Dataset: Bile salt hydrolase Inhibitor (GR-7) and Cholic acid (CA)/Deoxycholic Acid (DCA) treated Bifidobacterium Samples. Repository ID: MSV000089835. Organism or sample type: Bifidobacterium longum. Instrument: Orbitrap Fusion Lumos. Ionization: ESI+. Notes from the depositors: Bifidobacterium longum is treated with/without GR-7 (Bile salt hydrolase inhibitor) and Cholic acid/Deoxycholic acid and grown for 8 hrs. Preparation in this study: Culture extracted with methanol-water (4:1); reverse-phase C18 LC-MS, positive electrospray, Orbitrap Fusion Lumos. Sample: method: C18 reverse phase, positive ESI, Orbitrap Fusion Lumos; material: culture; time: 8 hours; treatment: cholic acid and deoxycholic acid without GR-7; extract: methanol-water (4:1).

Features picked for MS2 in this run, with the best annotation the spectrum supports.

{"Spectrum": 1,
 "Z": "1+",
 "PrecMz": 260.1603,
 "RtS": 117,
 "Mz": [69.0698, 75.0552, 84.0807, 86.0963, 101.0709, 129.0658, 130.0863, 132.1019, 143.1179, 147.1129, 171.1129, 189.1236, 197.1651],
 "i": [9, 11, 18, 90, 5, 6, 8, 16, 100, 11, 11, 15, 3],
 "label": ["C5H9+ (loss of C6H13N3O4)", "C2H7N2O+ (loss of C9H15NO3)", "C5H10N+ (loss of C6H12N2O4)", "C5H12N+ (loss of C6H10N2O4)", "C4H9N2O+ (loss of C7H13NO3)", "C5H9N2O2+ (loss of C6H13NO2)", "C6H12NO2+ (loss of C5H10N2O2)", "C6H14NO2+ (loss of C5H8N2O2)", "C7H15N2O+ (loss of C4H7NO3)", "C6H15N2O2+ (loss of C5H7NO2)", "C8H15N2O2+ (loss of C3H7NO2)", "C8H17N2O3+ (loss of C3H5NO)", ""]}
Call: Ion C11H22N3O4+, likely [M+H]+ of C11H21N3O4; structure open.
Candidates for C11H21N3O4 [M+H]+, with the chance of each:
  Gly-Ile-Ala, CCC(C)C(NC(=O)CN)C(=O)NC(C)C(=O)O: 0.22
  Gly-Leu-Ala, CC(C)CC(NC(=O)CN)C(=O)NC(C)C(=O)O: 0.06
  Gly-Ala-Ile, CCC(C)C(NC(=O)C(C)NC(=O)CN)C(=O)O: 0.05
  something else: 0.67

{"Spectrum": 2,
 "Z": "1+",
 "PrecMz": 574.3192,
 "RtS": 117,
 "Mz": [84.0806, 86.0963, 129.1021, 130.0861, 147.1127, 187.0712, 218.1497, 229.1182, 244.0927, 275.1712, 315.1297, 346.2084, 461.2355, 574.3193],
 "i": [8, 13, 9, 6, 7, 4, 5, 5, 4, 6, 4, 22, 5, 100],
 "label": ["C5H10N+", "C5H12N+", "C6H13N2O+", "C6H12NO2+", "C6H15N2O2+", "C7H11N2O4+", "C9H20N3O3+", "C10H17N2O4+", "C9H14N3O5+", "C11H23N4O4+", "C12H19N4O6+", "C14H28N5O5+", "C18H33N6O8+ (loss of C6H11NO)", "C24H44N7O9+ precursor"]}
Call: Ion C24H44N7O9+, likely [M+H]+ of C24H43N7O9; structure open.

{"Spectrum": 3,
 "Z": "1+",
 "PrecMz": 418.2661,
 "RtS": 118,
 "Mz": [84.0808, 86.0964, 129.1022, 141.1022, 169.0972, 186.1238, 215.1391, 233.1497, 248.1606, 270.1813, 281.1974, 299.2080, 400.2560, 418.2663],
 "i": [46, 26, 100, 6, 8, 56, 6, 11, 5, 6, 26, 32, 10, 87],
 "label": ["C5H10N+", "C5H12N+", "C6H13N2O+", "C7H13N2O+", "C8H13N2O2+", "C8H16N3O2+", "C10H19N2O3+", "C10H21N2O4+ (loss of C8H15N3O2)", "C10H22N3O4+ (loss of C8H14N2O2)", "C13H24N3O3+ (loss of C5H12N2O3)", "C14H25N4O2+ (loss of C4H11NO4)", "C14H27N4O3+ (loss of C4H9NO3)", "C18H34N5O5+ (loss of H2O)", "C18H36N5O6+ precursor"]}
Call: Ion C18H36N5O6+, likely [M+H]+ of C18H35N5O6; structure open.

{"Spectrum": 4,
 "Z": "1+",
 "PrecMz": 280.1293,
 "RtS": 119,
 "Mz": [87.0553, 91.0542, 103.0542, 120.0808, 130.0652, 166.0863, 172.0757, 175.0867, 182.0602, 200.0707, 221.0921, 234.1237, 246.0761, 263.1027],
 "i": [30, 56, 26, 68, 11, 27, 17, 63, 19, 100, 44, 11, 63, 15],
 "label": ["C3H7N2O+ (loss of C10H11NO3)", "C7H7+ benzyl/tropylium", "C8H7+ (loss of C5H11N3O4)", "C8H10N+ phenylalanine immonium", "C9H8N+ (loss of C4H10N2O4)", "C9H12NO2+ (piece *NC(Cc1ccccc1)C(=O)O)", "C11H10NO+ (loss of C2H8N2O3)", "C10H11N2O+ (loss of C3H7NO3)", "C12H8NO+ (loss of CH10N2O3)", "C12H10NO2+ (loss of CH8N2O2)", "C11H13N2O3+ (piece *C(N)C(=O)NC(Cc1ccccc1)C(=O)O)", "C12H16N3O2+ (loss of CH2O2)", "", "C13H15N2O4+ (loss of NH3)"]}
Call: asparaginyl-phenylalanine, C13H17N3O4, [M+H]+, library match (level 2). SMILES NC(=O)CC(N)C(=O)NC(Cc1ccccc1)C(=O)O. Class: Organic acids and derivatives / Carboxylic acids and derivatives.

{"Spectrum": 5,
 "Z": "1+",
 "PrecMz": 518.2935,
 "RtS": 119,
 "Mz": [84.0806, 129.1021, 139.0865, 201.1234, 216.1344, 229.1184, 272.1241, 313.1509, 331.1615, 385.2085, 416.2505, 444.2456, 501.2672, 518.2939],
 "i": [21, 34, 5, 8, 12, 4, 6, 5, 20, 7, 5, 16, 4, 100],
 "label": ["C5H10N+", "C6H13N2O+", "C7H11N2O+", "C9H17N2O3+", "C9H18N3O3+", "C10H17N2O4+", "C11H18N3O5+", "C13H21N4O5+", "C13H23N4O6+ (loss of C8H17N3O2)", "C17H29N4O6+ (loss of C4H11N3O2)", "C18H34N5O6+ (loss of C3H6N2O2)", "C19H34N5O7+ (loss of C2H6N2O)", "C21H37N6O8+ (loss of NH3)", "C21H40N7O8+ precursor"]}
Call: Ion C21H40N7O8+, likely [M+H]+ of C21H39N7O8; structure open. Class: Polypeptides.

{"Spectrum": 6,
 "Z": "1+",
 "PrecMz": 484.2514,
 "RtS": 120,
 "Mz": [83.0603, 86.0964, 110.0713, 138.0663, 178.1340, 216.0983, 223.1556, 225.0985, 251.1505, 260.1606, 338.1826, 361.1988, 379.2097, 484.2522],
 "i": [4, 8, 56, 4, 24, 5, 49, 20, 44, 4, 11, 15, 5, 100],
 "label": ["C4H7N2+", "C5H12N+", "C5H8N3+", "C6H8N3O+", "C10H16N3+", "", "C11H19N4O+", "C9H13N4O3+", "C12H19N4O2+", "", "C15H24N5O4+ (loss of C5H10N2O3)", "C17H25N6O3+ (loss of C3H9NO4)", "", "C20H34N7O7+ precursor"]}
Call: Ion C20H34N7O7+, likely [M+H]+ of C20H33N7O7; structure open.

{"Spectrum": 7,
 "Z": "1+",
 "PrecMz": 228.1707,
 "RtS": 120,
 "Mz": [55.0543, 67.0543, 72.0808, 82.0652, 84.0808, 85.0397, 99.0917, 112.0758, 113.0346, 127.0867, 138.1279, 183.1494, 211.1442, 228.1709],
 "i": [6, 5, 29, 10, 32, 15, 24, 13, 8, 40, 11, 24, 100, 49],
 "label": ["C4H7+ (loss of C7H15N3O2)", "C5H7+ (loss of C6H15N3O2)", "C4H10N+ (loss of C7H12N2O2)", "C5H8N+ (loss of C6H14N2O2)", "C5H10N+ (loss of C6H12N2O2)", "C3H5N2O+ (loss of C8H17NO)", "C5H11N2+ (loss of C6H11NO2)", "C6H10NO+ (loss of C5H12N2O)", "C4H5N2O2+ (loss of C7H17N)", "C6H11N2O+ (loss of C5H11NO)", "C9H16N+ (loss of C2H6N2O2)", "C10H19N2O+ (loss of CH3NO)", "C11H19N2O2+ (loss of NH3)", "C11H22N3O2+ precursor"]}
Call: Ion formula C11H22N3O2+; adduct and structure open. Class: Carboxylic acids and derivatives.
Candidates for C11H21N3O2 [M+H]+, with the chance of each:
  3-(4-aminobutyl)-6-propan-2-ylpiperazine-2,5-dione, CC(C)C1NC(=O)C(CCCCN)NC1=O (in silico): 0.10
  something else: 0.90

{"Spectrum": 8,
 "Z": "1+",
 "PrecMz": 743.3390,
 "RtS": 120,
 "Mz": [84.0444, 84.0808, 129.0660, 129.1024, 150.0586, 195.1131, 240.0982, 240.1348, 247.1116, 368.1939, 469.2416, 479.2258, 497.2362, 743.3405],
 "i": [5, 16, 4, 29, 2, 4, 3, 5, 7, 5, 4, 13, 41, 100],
 "label": ["C4H6NO+", "C5H10N+", "C5H9N2O2+", "C6H13N2O+", "C5H12NO2S+", "", "", "C11H18N3O3+", "", "", "", "", "", "C31H51N8O11S+ precursor"]}
Call: Ion C31H51N8O11S+, likely [M+H]+ of C31H50N8O11S; structure open. Class: Polypeptides.
Candidates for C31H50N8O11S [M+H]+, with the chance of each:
  CSCCC(NC(=O)C1CCCN1C(=O)C(CCC(=O)O)NC(=O)C(CCCCN)NC(=O)C(CCC(N)=O)NC(=O)C1CCC(=O)N1)C(=O)O (in silico): 0.17
  something else: 0.83

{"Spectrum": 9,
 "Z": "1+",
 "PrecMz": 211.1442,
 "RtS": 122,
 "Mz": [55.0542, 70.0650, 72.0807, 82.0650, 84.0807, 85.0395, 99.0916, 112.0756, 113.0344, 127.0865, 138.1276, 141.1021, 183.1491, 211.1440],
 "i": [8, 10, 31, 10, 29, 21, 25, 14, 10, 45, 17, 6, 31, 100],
 "label": ["C4H7+ (loss of C7H12N2O2)", "C4H8N+ (loss of C7H11NO2)", "C4H10N+ (loss of C7H9NO2)", "C5H8N+ (loss of C6H11NO2)", "C5H10N+ (loss of C6H9NO2)", "C3H5N2O+ (loss of C8H14O)", "C5H11N2+ (loss of C6H8O2)", "C6H10NO+ (loss of C5H9NO)", "C4H5N2O2+ (loss of C7H14)", "C6H11N2O+ (loss of C5H8O)", "C9H16N+ (loss of C2H3NO2)", "C7H13N2O+ (loss of C4H6O)", "C10H19N2O+ (loss of CO)", "C11H19N2O2+ precursor"]}
Call: Ion C11H19N2O2+, likely [M+H]+ of C11H18N2O2; structure open. Class: Carboxylic acids and derivatives.

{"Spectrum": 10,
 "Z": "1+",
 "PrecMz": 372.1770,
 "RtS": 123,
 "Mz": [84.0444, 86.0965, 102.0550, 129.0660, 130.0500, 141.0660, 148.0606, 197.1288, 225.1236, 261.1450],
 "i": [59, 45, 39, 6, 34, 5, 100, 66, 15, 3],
 "label": ["C4H6NO+", "C5H12N+", "C4H8NO2+", "C5H9N2O2+", "C5H8NO3+", "C6H9N2O2+", "C5H10NO4+", "C10H17N2O2+ (loss of C6H9NO5)", "C11H17N2O3+ (loss of C5H9NO4)", ""]}
Call: Ion C16H26N3O7+, likely [M+H]+ of C16H25N3O7; structure open. Class: Polypeptides.
Candidates, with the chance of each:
  CC(C)CC(NC(=O)C1CCC(=O)N1)C(=O)NC(CCC(=O)O)C(=O)O as [M+H]+ (in silico): 0.15
  Glu-Leu-Glu, CC(C)CC(NC(=O)C(N)CCC(=O)O)C(=O)NC(CCC(=O)O)C(=O)O as [M+H-H2O]+: 0.10
  something else: 0.75

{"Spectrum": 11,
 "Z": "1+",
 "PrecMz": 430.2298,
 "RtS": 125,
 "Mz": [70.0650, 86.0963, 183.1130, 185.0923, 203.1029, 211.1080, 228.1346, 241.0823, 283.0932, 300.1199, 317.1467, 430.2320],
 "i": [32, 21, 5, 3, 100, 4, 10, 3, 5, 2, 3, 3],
 "label": ["C4H8N+", "C5H12N+", "C9H15N2O2+", "", "C8H15N2O4+", "", "C10H18N3O3+", "", "C12H15N2O6+ (loss of C6H17N3O)", "", "", "C18H32N5O7+ precursor"]}
Call: Ion C18H32N5O7+, likely [M+H]+ of C18H31N5O7; structure open. Class: Polypeptides.
Candidates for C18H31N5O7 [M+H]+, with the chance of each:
  CCC(C)C(N)C(=O)NC(CC(N)=O)C(=O)N1CCCC1C(=O)NC(CO)C(=O)O (in silico): 0.14
  something else: 0.86

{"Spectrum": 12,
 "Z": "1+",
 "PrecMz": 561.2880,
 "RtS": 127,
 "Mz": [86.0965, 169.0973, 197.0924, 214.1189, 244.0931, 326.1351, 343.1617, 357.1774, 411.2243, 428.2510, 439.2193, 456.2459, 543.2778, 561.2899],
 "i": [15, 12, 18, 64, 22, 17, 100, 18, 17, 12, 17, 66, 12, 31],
 "label": ["C5H12N+", "C8H13N2O2+", "C9H13N2O3+", "C9H16N3O3+", "C9H14N3O5+", "C14H20N3O6+", "C14H23N4O6+", "C15H25N4O6+", "C19H31N4O6+ (loss of C4H10N2O4)", "C19H34N5O6+ (loss of C4H7NO4)", "C20H31N4O7+ (loss of C3H10N2O3)", "C20H34N5O7+ (loss of C3H7NO3)", "C23H39N6O9+ (loss of H2O)", "C23H41N6O10+ precursor"]}
Call: Ion C23H41N6O10+, likely [M+H]+ of C23H40N6O10; structure open. Class: Carboxylic acids and derivatives.
Candidates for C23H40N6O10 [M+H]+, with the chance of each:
  CCC(C)C(NC(=O)C(CCC(=O)O)NC(=O)C(CC(N)=O)NC(=O)C(N)C(C)C)C(=O)NC(CO)C(=O)O (in silico): 0.15
  something else: 0.85

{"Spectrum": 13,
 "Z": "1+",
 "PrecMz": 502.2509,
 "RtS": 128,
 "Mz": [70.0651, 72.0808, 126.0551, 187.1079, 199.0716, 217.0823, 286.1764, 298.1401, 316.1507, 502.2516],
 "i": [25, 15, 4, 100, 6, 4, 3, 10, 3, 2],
 "label": ["C4H8N+", "C4H10N+", "", "C8H15N2O3+", "C8H11N2O4+", "C8H13N2O5+", "", "C13H20N3O5+", "", "C21H36N5O9+ precursor"]}
Call: Ion C21H36N5O9+, likely [M+H]+ of C21H35N5O9; structure open. Class: Polypeptides.

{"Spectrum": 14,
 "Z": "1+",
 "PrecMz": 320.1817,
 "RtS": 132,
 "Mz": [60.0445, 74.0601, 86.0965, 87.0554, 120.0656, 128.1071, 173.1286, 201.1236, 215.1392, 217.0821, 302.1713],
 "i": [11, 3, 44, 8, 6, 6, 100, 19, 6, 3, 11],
 "label": ["C2H6NO+", "", "C5H12N+", "C3H7N2O+", "C4H10NO3+", "C7H14NO+ (loss of C6H12N2O5)", "C8H17N2O2+ (loss of C5H9NO4)", "C9H17N2O3+ (loss of C4H9NO3)", "C10H19N2O3+ (loss of C3H7NO3)", "", "C13H24N3O5+ (loss of H2O)"]}
Call: Ion C13H26N3O6+, likely [M+H]+ of C13H25N3O6; structure open. Class: Polypeptides.
Candidates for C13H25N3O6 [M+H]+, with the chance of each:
  Ser-Ile-Thr, CCC(C)C(NC(=O)C(N)CO)C(=O)NC(C(=O)O)C(C)O: 0.43
  Ser-Leu-Thr, CC(C)CC(NC(=O)C(N)CO)C(=O)NC(C(=O)O)C(C)O: 0.07
  something else: 0.50

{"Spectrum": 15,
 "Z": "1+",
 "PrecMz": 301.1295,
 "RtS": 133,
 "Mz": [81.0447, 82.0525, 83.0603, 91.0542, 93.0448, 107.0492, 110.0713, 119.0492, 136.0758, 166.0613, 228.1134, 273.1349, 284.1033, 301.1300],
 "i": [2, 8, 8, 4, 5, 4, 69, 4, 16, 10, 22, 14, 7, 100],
 "label": ["", "", "C4H7N2+", "C7H7+", "C5H5N2+", "C7H7O+ (loss of C8H10N4O2)", "C5H8N3+ (loss of C10H9NO3)", "C8H7O+ (loss of C7H10N4O2)", "C8H10NO+ (loss of C7H7N3O2)", "C7H8N3O2+ (loss of C8H9NO)", "C13H14N3O+ (loss of C2H3NO2)", "C14H17N4O2+ (loss of CO)", "C15H14N3O3+ (loss of NH3)", "C15H17N4O3+ precursor"]}
Call: Ion C15H17N4O3+, likely [M+H]+ of C15H16N4O3; structure open. Class: Carboxylic acids and derivatives.
Candidates, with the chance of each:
  O=C1NC(Cc2cnc[nH]2)C(=O)NC1Cc1ccc(O)cc1 as [M+H]+ (in silico): 0.19
  YH dipeptide, NC(Cc1ccc(O)cc1)C(=O)NC(Cc1cnc[nH]1)C(=O)O as [M+H-H2O]+: 0.05
  something else: 0.76

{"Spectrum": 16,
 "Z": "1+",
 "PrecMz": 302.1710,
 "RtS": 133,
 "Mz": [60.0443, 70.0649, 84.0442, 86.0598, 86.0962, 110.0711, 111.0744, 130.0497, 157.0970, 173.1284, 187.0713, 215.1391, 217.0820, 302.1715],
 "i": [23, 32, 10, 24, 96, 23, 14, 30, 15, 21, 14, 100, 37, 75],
 "label": ["C2H6NO+", "C4H8N+", "C4H6NO+", "C4H8NO+", "C5H12N+", "C5H8N3+ (loss of C8H16O5)", "", "C5H8NO3+ (loss of C8H16N2O2)", "C7H13N2O2+ (loss of C6H11NO3)", "C8H17N2O2+ (loss of C5H7NO3)", "C7H11N2O4+ (loss of C6H13NO)", "C10H19N2O3+ (loss of C3H5NO2)", "C8H13N2O5+ (loss of C5H11N)", "C13H24N3O5+ precursor"]}
Call: Ion formula C13H24N3O5+; adduct and structure open.

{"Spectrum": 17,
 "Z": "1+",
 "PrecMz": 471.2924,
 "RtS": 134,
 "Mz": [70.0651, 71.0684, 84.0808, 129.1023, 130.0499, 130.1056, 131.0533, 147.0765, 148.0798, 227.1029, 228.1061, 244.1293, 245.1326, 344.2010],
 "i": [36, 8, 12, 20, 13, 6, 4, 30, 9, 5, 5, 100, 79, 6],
 "label": ["C4H8N+", "", "C5H10N+", "C6H13N2O+", "C5H8NO3+", "", "", "C5H11N2O3+", "", "", "", "C10H18N3O4+", "", ""]}
Call: Ion C21H39N6O6+, likely [M+H]+ of C21H38N6O6; structure open. Class: Carboxylic acids and derivatives.
Candidates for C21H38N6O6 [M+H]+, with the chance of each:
  CC(C)C(NC(=O)C(N)CCCCN)C(=O)N1CCCC1C(=O)NC(CCC(N)=O)C(=O)O (in silico): 0.20
  something else: 0.80

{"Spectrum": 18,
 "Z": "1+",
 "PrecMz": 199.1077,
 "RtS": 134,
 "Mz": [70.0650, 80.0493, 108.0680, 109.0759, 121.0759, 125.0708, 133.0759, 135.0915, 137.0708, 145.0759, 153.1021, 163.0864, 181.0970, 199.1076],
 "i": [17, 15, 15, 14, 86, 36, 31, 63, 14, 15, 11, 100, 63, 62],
 "label": ["C4H8N+ (loss of C5H7NO3)", "C5H6N+ (loss of C4H9NO3)", "C6H8N2+•", "C6H9N2+ (loss of C3H6O3)", "C7H9N2+ (loss of C2H6O3)", "C6H9N2O+ (loss of C3H6O2)", "C8H9N2+ (loss of CH6O3)", "C8H11N2+ (loss of CH2O2 + H2O)", "C7H9N2O+ (loss of C2H6O2)", "C9H9N2+ (loss of 3 H2O)", "C8H13N2O+ (loss of CH2O2)", "C9H11N2O+ (loss of 2 H2O)", "C9H13N2O2+ (loss of H2O)", "C9H15N2O3+ precursor"]}
Call: Ion C9H15N2O3+, likely [M+H]+ of C9H14N2O3; structure open. Class: Diazines.
Candidates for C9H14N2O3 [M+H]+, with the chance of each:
  4-(6-methylpyrazin-2-yl)butane-1,2,3-triol, Cc1cncc(CC(O)C(O)CO)n1: 0.16
  2-Methyl-3-(2',3',4'-trihydroxybutyl)pyrazine, Cc1nccnc1CC(O)C(O)CO: 0.13
  something else: 0.71

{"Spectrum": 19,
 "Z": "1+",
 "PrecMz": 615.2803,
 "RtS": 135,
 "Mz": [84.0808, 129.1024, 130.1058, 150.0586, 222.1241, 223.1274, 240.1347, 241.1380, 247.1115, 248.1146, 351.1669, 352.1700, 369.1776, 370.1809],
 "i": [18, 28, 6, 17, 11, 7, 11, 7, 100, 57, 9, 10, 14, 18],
 "label": ["C5H10N+", "C6H13N2O+", "", "C5H12NO2S+", "C11H16N3O2+", "", "C11H18N3O3+", "", "", "C11H14N5O2+", "C16H23N4O5+", "", "", ""]}
Call: Ion C26H43N6O9S+, likely [M+H]+ of C26H42N6O9S; structure open. Class: Polypeptides.
Candidates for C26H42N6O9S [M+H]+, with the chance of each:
  CSCCC(NC(=O)C1CCCN1C(=O)C(CCC(=O)O)NC(=O)C(CCCCN)NC(=O)C1CCC(=O)N1)C(=O)O (in silico): 0.20
  something else: 0.80

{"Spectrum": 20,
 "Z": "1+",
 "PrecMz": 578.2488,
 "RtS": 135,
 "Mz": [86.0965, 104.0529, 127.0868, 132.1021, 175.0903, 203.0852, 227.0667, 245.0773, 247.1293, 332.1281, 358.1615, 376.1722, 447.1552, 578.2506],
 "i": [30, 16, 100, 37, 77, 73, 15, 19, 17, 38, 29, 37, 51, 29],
 "label": ["C5H12N+", "C4H10NS+", "C6H11N2O+", "C6H14NO2+", "C7H15N2OS+", "", "C9H11N2O5+", "C9H13N2O6+", "C10H19N2O5+", "C13H22N3O5S+", "C15H24N3O7+", "", "", "C23H40N5O10S+ precursor"]}
Call: Ion C23H40N5O10S+, likely [M+H]+ of C23H39N5O10S; structure open. Class: Carboxylic acids and derivatives.
Candidates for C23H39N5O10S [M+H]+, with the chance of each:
  CCC(C)C(NC(=O)C(CC(=O)O)NC(=O)C(CCC(=O)O)NC(=O)C(CCSC)NC(=O)C(C)N)C(=O)O (in silico): 0.10
  something else: 0.90
